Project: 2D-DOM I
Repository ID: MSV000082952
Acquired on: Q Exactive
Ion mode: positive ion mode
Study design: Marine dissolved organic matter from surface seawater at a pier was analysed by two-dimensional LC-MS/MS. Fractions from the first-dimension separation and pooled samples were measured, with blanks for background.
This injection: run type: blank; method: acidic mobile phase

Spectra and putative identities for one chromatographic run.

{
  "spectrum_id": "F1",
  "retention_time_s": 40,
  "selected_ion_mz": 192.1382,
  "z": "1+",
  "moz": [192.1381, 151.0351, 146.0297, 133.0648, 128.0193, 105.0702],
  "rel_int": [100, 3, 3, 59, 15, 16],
  "assignment": ["precursor", "", "", "C9H9O+ (C3H9N lost)", "", "C8H9+ (C4H9NO lost)"]
}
The ion is C12H18NO+. Estimated probability 0.91.

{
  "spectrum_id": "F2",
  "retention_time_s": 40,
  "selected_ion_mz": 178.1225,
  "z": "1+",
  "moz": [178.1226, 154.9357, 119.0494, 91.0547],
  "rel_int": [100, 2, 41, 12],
  "assignment": ["precursor", "", "C8H7O+ (C3H9N lost)", "C7H7+ (C4H9NO lost)"]
}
The ion is C11H16NO+. Estimated probability 1.00.
Ranked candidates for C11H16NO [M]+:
  [(E)-2-(4-hydroxyphenyl)ethenyl]-trimethylazanium, C[N+](C)(C)C=Cc1ccc(O)cc1: 0.12
  trimethyl(phenacyl)azanium, C[N+](C)(C)CC(=O)c1ccccc1: 0.10
  trimethyl-(4-methylbenzoyl)azanium, Cc1ccc(C(=O)[N+](C)(C)C)cc1: 0.06
  (2-formylphenyl)methyl-trimethylazanium, C[N+](C)(C)Cc1ccccc1C=O: 0.05
  none of these: 0.67

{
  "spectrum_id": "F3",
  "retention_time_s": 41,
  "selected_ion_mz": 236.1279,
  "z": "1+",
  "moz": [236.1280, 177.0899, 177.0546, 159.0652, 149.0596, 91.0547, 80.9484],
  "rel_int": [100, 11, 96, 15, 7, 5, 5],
  "assignment": ["precursor", "", "C10H9O3+ (C3H9N lost)", "", "C9H9O2+ (C4H9NO lost)", "C7H7+ (C6H11NO3 lost)", ""]
}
The ion is C13H18NO3+. Estimated probability 1.00.

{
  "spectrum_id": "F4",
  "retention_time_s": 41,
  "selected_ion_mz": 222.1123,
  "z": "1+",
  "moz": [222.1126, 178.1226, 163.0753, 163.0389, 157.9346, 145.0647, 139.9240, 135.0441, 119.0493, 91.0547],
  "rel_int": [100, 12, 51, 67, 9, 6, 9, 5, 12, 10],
  "assignment": ["precursor", "C11H16NO+ (CO2 lost)", "C10H11O2+ (C2H5NO lost)", "C9H7O3+ (C3H9N lost)", "", "C10H9O+ (C2H7NO2 lost)", "", "C8H7O2+ (C4H9NO lost)", "C8H7O+ (C4H9NO2 lost)", "C7H7+ (C5H9NO3 lost)"]
}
The ion is C12H16NO3+. Estimated probability 0.98.

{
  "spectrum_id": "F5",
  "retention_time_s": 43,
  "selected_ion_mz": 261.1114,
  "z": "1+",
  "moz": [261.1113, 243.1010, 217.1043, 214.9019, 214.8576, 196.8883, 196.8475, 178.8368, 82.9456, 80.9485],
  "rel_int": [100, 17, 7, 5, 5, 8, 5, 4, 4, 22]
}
Not annotated.

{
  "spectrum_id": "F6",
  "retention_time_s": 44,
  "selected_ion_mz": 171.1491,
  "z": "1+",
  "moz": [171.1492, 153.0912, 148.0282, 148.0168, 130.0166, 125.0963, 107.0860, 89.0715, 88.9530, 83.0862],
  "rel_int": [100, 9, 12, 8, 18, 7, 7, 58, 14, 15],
  "assignment": ["precursor", "", "", "", "", "C8H13O+ (CH6N2 lost)", "C8H11+ (CH8N2O lost)", "C3H9N2O+ (C6H10 lost)", "", "C6H11+ (C3H8N2O lost)"]
}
Ion C9H19N2O+, likely [M+H]+ of C9H18N2O; structure open. Estimated probability 0.90.

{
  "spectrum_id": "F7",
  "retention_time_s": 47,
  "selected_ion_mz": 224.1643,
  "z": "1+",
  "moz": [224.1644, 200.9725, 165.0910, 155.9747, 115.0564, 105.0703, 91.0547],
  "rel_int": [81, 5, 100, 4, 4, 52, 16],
  "assignment": ["precursor", "", "C10H13O2+ (C3H9N lost)", "", "", "C8H9+ (C5H13NO2 lost)", "C7H7+ (C6H15NO2 lost)"]
}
The ion is C13H22NO2+. Estimated probability 1.00.

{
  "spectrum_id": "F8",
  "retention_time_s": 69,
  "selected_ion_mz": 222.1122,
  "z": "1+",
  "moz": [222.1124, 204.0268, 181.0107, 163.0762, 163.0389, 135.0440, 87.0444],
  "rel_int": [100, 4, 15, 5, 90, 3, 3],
  "assignment": ["precursor", "", "", "C10H11O2+ (C2H5NO lost)", "C9H7O3+ (C3H9N lost)", "", ""]
}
The ion is C12H16NO3+. Estimated probability 0.99.

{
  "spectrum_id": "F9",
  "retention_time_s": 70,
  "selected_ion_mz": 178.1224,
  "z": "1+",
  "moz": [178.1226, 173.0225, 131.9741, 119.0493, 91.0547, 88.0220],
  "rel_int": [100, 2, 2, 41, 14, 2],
  "assignment": ["precursor", "", "", "C8H7O+ (C3H9N lost)", "C7H7+ (C4H9NO lost)", ""]
}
The ion is C11H16NO+. Estimated probability 1.00.
Ranked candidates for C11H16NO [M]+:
  trimethyl(phenacyl)azanium, C[N+](C)(C)CC(=O)c1ccccc1: 0.27
  none of these: 0.73

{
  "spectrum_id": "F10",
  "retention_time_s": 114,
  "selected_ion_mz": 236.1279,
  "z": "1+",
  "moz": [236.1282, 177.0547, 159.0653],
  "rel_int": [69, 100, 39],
  "assignment": ["precursor", "C10H9O3+ (C3H9N lost)", ""]
}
The ion is C13H18NO3+. Estimated probability 0.92.

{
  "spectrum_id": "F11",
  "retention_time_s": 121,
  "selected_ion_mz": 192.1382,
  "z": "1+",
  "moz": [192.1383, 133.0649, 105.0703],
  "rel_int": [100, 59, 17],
  "assignment": ["precursor", "C9H9O+ (C3H9N lost)", "C8H9+ (C4H9NO lost)"]
}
The ion is C12H18NO+. Estimated probability 1.00.
Ranked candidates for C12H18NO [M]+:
  trimethyl-[2-(4-methylphenyl)-2-oxoethyl]azanium, Cc1ccc(C(=O)C[N+](C)(C)C)cc1: 0.39
  none of these: 0.61

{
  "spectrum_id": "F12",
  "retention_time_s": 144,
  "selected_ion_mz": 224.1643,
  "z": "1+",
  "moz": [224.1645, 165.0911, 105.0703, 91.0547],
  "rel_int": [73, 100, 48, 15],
  "assignment": ["precursor", "C10H13O2+ (C3H9N lost)", "C8H9+ (C5H13NO2 lost)", "C7H7+ (C6H15NO2 lost)"]
}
The ion is C13H22NO2+. Estimated probability 1.00.

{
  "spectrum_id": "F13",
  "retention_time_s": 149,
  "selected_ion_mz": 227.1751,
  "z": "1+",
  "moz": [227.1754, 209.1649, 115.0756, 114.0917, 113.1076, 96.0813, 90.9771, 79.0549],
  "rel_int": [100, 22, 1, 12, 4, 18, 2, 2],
  "assignment": ["precursor", "C12H21N2O+ (H2O lost)", "C6H11O2+ (C6H12N2 lost)", "C6H12NO+ (C6H11NO lost)", "C6H13N2+ (C6H10O2 lost)", "C6H10N+ (C6H13NO2 lost)", "", "C6H7+ (C6H16N2O2 lost)"]
}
The ion is C12H23N2O2+. Estimated probability 0.99.

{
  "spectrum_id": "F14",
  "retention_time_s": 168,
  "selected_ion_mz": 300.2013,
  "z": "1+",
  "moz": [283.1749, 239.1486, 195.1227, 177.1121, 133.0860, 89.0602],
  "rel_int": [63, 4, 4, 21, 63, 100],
  "assignment": ["C12H27O7+ (NH3 lost)", "", "C8H19O5+ (*OCCOCCOCCOCCO)", "", "C6H13O3+ (*CCOCCOCCO)", "C4H9O2+ (*CCOCCO)"]
}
Hexaethylene glycol, OCCOCCOCCOCCOCCOCCO; C12H26O7, [M+NH4]+. No standard was run. Class: Organooxygen compounds. Estimated probability 0.95.
Ranked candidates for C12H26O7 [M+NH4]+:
  Hexaethylene glycol, OCCOCCOCCOCCOCCOCCO: 0.95
  none of these: 0.05

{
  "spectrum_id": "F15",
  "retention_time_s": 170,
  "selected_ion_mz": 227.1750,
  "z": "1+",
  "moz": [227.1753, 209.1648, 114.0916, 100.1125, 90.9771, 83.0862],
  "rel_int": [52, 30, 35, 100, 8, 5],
  "assignment": ["precursor", "C12H21N2O+ (H2O lost)", "C6H12NO+ (C6H11NO lost)", "C6H14N+ (C6H9NO2 lost)", "", "C6H11+ (C6H12N2O2 lost)"]
}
The ion is C12H23N2O2+. Estimated probability 0.99.

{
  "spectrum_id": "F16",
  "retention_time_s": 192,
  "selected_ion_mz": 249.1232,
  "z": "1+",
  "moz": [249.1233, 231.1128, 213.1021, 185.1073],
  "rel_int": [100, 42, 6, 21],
  "assignment": ["precursor", "C13H15N2O2+ (H2O lost)", "C13H13N2O+ (2 H2O lost)", "C12H13N2+ (CH2O2 + H2O lost)"]
}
Ion C13H17N2O3+, likely [M+H]+ of C13H16N2O3; structure open. Estimated probability 0.92.

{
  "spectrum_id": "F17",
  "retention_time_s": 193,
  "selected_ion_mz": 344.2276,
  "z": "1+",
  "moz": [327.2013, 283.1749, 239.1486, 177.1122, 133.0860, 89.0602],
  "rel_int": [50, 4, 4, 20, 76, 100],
  "assignment": ["C14H31O8+ (NH3 lost)", "", "C10H23O6+ (*OCCOCCOCCOCCOCCO)", "C8H17O4+ (*CCOCCOCCOCCO)", "C6H13O3+ (*CCOCCOCCO)", "C4H9O2+ (*CCOCCO)"]
}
heptaethylene glycol, OCCOCCOCCOCCOCCOCCOCCO; C14H30O8, [M+NH4]+. No standard was run. Class: Organooxygen compounds. Estimated probability 0.96.
Ranked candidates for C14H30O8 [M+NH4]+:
  heptaethylene glycol, OCCOCCOCCOCCOCCOCCOCCO: 0.96
  none of these: 0.04

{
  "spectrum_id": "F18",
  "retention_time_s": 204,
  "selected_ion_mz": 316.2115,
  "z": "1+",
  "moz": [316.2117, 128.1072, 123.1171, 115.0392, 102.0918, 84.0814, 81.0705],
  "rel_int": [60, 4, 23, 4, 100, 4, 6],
  "assignment": ["precursor", "", "C9H15+ (C7H15NO5 lost)", "", "C5H12NO+", "C5H10N+", "C6H9+"]
}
Ion C16H30NO5+, likely [M+H]+ of C16H29NO5; structure open. Class: Fatty Acyls. Estimated probability 0.91.
Ranked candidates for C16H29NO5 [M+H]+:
  COC(=O)CCC(=O)OCCN1C(C)(C)CC(O)CC1(C)C: 0.11
  CC1(C)CC(OC(=O)CCCC(=O)O)CC(C)(C)N1CCO (in silico): 0.03
  COC(=O)CCC(=O)OC1CC(C)(C)N(CCO)C(C)(C)C1 (in silico): 0.03
  none of these: 0.83

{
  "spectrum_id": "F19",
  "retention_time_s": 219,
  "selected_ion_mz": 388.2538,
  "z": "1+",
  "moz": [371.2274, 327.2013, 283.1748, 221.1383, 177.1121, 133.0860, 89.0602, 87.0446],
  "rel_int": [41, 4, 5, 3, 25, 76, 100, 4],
  "assignment": ["C16H35O9+ (NH3 lost)", "C14H31O8+ (*OCCOCCOCCOCCOCCOCCOCCO)", "C12H27O7+ (*OCCOCCOCCOCCOCCOCCO)", "", "C8H17O4+ (*CCOCCOCCOCCO)", "C6H13O3+ (*CCOCCOCCO)", "C4H9O2+ (*CCOCCO)", "C4H7O2+"]
}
Octaethylene glycol, OCCOCCOCCOCCOCCOCCOCCOCCO; C16H34O9, [M+NH4]+. No standard was run. Class: Organooxygen compounds. Estimated probability 0.92.
Ranked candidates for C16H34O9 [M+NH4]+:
  Octaethylene glycol, OCCOCCOCCOCCOCCOCCOCCOCCO: 0.92
  none of these: 0.08

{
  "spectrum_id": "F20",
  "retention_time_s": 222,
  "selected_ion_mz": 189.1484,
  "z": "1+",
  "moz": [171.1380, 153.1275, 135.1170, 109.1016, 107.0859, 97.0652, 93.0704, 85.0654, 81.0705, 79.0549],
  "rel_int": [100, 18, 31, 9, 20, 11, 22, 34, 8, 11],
  "assignment": ["C10H19O2+ (H2O lost)", "C10H17O+ (2 H2O lost)", "C10H15+ (3 H2O lost)", "C8H13+ (C2H8O3 lost)", "C8H11+ (C2H10O3 lost)", "C6H9O+ (C4H12O2 lost)", "C7H9+ (C3H12O3 lost)", "C5H9O+ (C5H12O2 lost)", "C6H9+ (C4H12O3 lost)", "C6H7+ (C4H14O3 lost)"]
}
Level 3: related to the [M+H]+ ion of gamma-Decalactone, CCCCCCC1CCC(=O)O1, with +H2O (+18.0106 Da). That gives C10H21O3+. The scaffold is a hypothesis.

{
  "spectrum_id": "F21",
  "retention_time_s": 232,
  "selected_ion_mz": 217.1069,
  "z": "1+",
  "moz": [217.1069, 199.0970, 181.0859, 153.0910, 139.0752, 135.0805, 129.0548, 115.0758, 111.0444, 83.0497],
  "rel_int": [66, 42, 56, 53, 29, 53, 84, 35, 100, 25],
  "assignment": ["precursor", "C10H15O4+ (H2O lost)", "C10H13O3+ (2 H2O lost)", "C9H13O2+ (CH2O2 + H2O lost)", "C8H11O2+ (C2H6O3 lost)", "C9H11O+ (CH6O4 lost)", "C6H9O3+ (C4H8O2 lost)", "C6H11O2+ (C4H6O3 lost)", "C6H7O2+ (C4H10O3 lost)", "C5H7O+ (C5H10O4 lost)"]
}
The ion is C10H17O5+. Estimated probability 0.99.

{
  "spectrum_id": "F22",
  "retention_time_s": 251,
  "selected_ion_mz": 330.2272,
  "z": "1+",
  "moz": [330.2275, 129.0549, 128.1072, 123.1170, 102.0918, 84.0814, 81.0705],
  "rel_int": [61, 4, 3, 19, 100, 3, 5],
  "assignment": ["precursor", "", "", "C9H15+", "C5H12NO+", "", "C6H9+"]
}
Ion C17H32NO5+, likely [M+H]+ of C17H31NO5; structure open. Class: Fatty Acyls. Estimated probability 0.90.
Ranked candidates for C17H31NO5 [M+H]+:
  CCOC(=O)CCC(=O)OC1CC(C)(C)N(CCO)C(C)(C)C1 (in silico): 0.20
  CCOC(=O)CCC(=O)OC(C)N1C(C)(C)CC(O)CC1(C)C: 0.03
  none of these: 0.77

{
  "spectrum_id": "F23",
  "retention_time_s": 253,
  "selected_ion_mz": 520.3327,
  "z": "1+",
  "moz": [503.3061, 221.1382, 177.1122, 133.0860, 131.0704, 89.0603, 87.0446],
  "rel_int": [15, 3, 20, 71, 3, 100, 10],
  "assignment": ["C22H47O12+ (NH3 lost)", "C10H21O5+ (*CCOCCOCCOCCOCCO)", "C8H17O4+ (*CCOCCOCCOCCO)", "C6H13O3+ (*CCOCCOCCO)", "C6H11O3+", "C4H9O2+ (*CCOCCO)", "C4H7O2+"]
}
[M+NH4]+ of undecaethylene glycol (C22H46O12); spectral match. OCCOCCOCCOCCOCCOCCOCCOCCOCCOCCOCCO. Belongs to Organic oxygen compounds > Organooxygen compounds.

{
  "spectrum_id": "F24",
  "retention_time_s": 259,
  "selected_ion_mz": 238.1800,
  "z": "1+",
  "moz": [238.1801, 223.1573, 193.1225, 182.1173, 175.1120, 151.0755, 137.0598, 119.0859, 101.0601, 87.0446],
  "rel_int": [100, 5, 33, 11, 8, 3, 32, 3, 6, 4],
  "assignment": ["precursor", "C13H21NO2+•", "C12H17O2+ (C2H7N lost)", "C10H16NO2+ (C4H8 lost)", "C12H15O+ (C2H9NO lost)", "C9H11O2+ (C5H13N lost)", "C8H9O2+ (C6H15N lost)", "C9H11+ (C5H13NO2 lost)", "C5H9O2+ (C9H15N lost)", "C4H7O2+ (C10H17N lost)"]
}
Ion C14H24NO2+, likely [M+H]+ of C14H23NO2; structure open. Estimated probability 0.74.

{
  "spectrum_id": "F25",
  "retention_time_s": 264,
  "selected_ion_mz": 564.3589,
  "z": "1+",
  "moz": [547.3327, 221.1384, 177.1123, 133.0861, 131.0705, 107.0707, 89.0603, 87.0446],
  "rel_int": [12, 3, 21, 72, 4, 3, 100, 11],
  "assignment": ["C24H51O13+ (NH3 lost)", "C10H21O5+ (*CCOCCOCCOCCOCCO)", "C8H17O4+ (*CCOCCOCCOCCO)", "C6H13O3+ (*CCOCCOCCO)", "C6H11O3+", "", "C4H9O2+ (*CCOCCO)", "C4H7O2+"]
}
Level 2: dodecaethylene glycol | C24H50O13 | [M+NH4]+ | OCCOCCOCCOCCOCCOCCOCCOCCOCCOCCOCCOCCO. Class: Organooxygen compounds.

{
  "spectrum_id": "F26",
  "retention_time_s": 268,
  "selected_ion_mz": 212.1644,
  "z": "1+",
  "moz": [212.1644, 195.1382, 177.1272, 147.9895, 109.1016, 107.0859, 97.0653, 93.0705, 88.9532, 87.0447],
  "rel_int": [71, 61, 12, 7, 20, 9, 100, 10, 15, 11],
  "assignment": ["precursor", "C12H19O2+ (NH3 lost)", "C12H17O+ (H2O + NH3 lost)", "", "C8H13+ (C4H9NO2 lost)", "C8H11+ (C4H11NO2 lost)", "C6H9O+ (C6H13NO lost)", "C7H9+ (C5H13NO2 lost)", "", "C4H7O2+ (C8H15N lost)"]
}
The ion is C12H22NO2+. Estimated probability 0.99.

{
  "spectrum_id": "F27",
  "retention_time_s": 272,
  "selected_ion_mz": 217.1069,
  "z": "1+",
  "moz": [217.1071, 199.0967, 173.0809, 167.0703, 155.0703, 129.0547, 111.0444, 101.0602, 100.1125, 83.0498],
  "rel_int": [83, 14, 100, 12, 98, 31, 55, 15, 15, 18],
  "assignment": ["precursor", "C10H15O4+ (H2O lost)", "C8H13O4+ (C2H4O lost)", "C9H11O3+ (CH6O2 lost)", "C8H11O3+ (C2H6O2 lost)", "C6H9O3+ (C4H8O2 lost)", "C6H7O2+ (C4H10O3 lost)", "C5H9O2+ (C5H8O3 lost)", "", "C5H7O+ (C5H10O4 lost)"]
}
The ion is C10H17O5+. Estimated probability 0.99.

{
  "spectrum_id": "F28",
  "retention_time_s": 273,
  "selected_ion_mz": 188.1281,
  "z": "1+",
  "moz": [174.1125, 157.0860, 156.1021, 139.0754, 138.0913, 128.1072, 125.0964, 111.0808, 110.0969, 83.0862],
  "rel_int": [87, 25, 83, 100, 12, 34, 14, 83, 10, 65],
  "assignment": ["C8H16NO3+ (CH2 lost)", "C8H13O3+ (CH5N lost)", "C8H14NO2+ (CH4O lost)", "C8H11O2+ (CH7NO lost)", "C8H12NO+ (CH6O2 lost)", "C7H14NO+ (C2H4O2 lost)", "C8H13O+ (CH5NO2 lost)", "C7H11O+ (C2H7NO2 lost)", "C7H12N+ (C2H6O3 lost)", "C6H11+ (C3H7NO3 lost)"]
}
Ion C9H18NO3+, likely [M+H]+ of C9H17NO3; structure open. Class: Fatty Acyls. Estimated probability 0.93.
Ranked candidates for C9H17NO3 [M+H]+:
  methyl 8-amino-8-oxooctanoate, COC(=O)CCCCCCC(N)=O: 0.35
  9-amino-9-oxononanoic acid, NC(=O)CCCCCCCC(=O)O: 0.04
  none of these: 0.61

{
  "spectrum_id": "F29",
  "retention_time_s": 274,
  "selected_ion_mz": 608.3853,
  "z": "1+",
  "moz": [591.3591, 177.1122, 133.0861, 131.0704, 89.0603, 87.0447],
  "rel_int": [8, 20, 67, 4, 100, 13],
  "assignment": ["", "C8H17O4+", "C6H13O3+", "", "C4H9O2+", "C4H7O2+"]
}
Level 3: C26H54O14 | [M+NH4]+ | HO-PEG13-OH or isomer | OCCOCCOCCOCCOCCOCCOCCOCCOCCOCCOCCOCCOCCO

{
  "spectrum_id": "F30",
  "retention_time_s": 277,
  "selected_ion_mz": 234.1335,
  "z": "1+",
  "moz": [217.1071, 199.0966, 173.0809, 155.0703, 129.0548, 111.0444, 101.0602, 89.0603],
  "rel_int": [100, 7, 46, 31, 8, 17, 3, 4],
  "assignment": ["C10H17O5+ (NH3 lost)", "C10H15O4+ (H2O + NH3 lost)", "C8H13O4+ (C2H7NO lost)", "C8H11O3+ (C2H9NO2 lost)", "C6H9O3+ (C4H11NO2 lost)", "C6H7O2+ (C4H13NO3 lost)", "", ""]
}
The ion is C10H20NO5+. Estimated probability 1.00.
